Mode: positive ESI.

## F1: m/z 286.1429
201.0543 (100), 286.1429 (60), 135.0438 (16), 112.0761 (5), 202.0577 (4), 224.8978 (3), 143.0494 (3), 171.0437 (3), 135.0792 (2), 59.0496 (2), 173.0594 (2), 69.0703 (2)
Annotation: Level 2: Piperine | C17H19NO3 | [M+H]+ | C1CCCCN1C(=O)C=CC=Cc1ccc2c(c1)OCO2 A positional isomer or stereoisomer could give the same spectrum. Belongs to Alkaloids and derivatives. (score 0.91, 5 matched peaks). It comes off at 5.3 min.
Annotated peaks: 112.0761: C6H10NO+ (piece *C(=O)N1CCCCC1); 135.0438: C8H7O2+; 143.0494: C10H7O+; 171.0437: C11H7O2+; 173.0594: C11H9O2+ (piece *C=CC=Cc1ccc2c(c1)OCO2); 201.0543: C12H9O3+ (piece *C(=O)C=CC=Cc1ccc2c(c1)OCO2); 286.1429: C17H20NO3+ (precursor)

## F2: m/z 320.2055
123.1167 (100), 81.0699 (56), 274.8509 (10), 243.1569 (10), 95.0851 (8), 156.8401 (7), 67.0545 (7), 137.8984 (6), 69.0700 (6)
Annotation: Likely formula C15H26O6 ([M+NH4]+, ion C15H30NO6+). It comes off at 5.3 min.
Annotated peaks: 67.0545: C5H7+; 69.0700: C5H9+; 81.0699: C6H9+; 95.0851: C7H11+; 123.1167: C9H15+
Structure candidates for C15H26O6 [M+NH4]+, most likely first: 2,2-bis(acetyloxymethyl)heptyl acetate, CCCCCC(COC(C)=O)(COC(C)=O)COC(C)=O 32%; (6,7-diacetyloxy-5-ethylheptyl) acetate, CCC(CCCCOC(C)=O)C(COC(C)=O)OC(C)=O 4%; CCCCCCC(OC(C)=O)C(COC(C)=O)OC(C)=O (in silico) 4%; other 60%

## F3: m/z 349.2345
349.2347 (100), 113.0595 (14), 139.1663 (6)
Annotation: Ion formula C19H34NaO4+; adduct and structure open. This ion alone may not settle the call. It comes off at 4.9 min.
Annotated peaks: 113.0595: C6H9O2+; 349.2347: C19H34NaO4+ (precursor)

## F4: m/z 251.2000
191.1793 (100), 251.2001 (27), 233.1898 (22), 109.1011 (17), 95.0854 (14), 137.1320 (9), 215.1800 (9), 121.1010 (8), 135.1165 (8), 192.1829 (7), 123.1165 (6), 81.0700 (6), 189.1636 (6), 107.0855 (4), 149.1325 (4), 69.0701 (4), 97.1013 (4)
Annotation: Level 2: Sclareolide | C16H26O2 | [M+H]+ | CC1(C)CCCC2(C)C1CCC1(C)OC(=O)CC12. Class: Organoheterocyclic compounds / Naphthofurans. It comes off at 5.2 min.
Annotated peaks: 69.0701: C5H9+; 81.0700: C6H9+; 95.0854: C7H11+; 97.1013: C7H13+; 107.0855: C8H11+; 109.1011: C8H13+; 121.1010: C9H13+; 123.1165: C9H15+; 135.1165: C10H15+; 137.1320: C10H17+; 149.1325: C11H17+; 189.1636: C14H21+; 191.1793: C14H23+; 215.1800: C16H23+; 233.1898: C16H25O+; 251.2001: C16H27O2+ (precursor)

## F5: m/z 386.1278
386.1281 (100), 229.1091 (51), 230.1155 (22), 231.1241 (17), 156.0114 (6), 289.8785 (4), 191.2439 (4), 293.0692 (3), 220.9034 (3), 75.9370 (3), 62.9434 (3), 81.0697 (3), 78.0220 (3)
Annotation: Likely formula C18H19N5O3S ([M+H]+, ion C18H20N5O3S+). Class: Benzene and substituted derivatives. It comes off at 5.1 min.
Annotated peaks: 81.0697: C6H9+; 156.0114: C6H6NO2S+; 229.1091: C12H13N4O+; 230.1155: C12H14N4O+•; 231.1241: C12H15N4O+; 293.0692: C12H13N4O3S+; 386.1281: C18H20N5O3S+ (precursor)
Structure candidates for C18H19N5O3S [M+H]+, most likely first: Nc1ccc(S(=O)(=O)Nc2nc3ccccc3nc2N2CCOCC2)cc1 11%; other 89%

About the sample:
Organism: Homo sapiens
MS platform: Q Exactive
Preparation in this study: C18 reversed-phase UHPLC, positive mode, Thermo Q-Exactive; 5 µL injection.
This injection: method: C18 reversed-phase, positive mode, Q Exactive; time: 19:00
Title: SEED - - part 1 Jan 2018
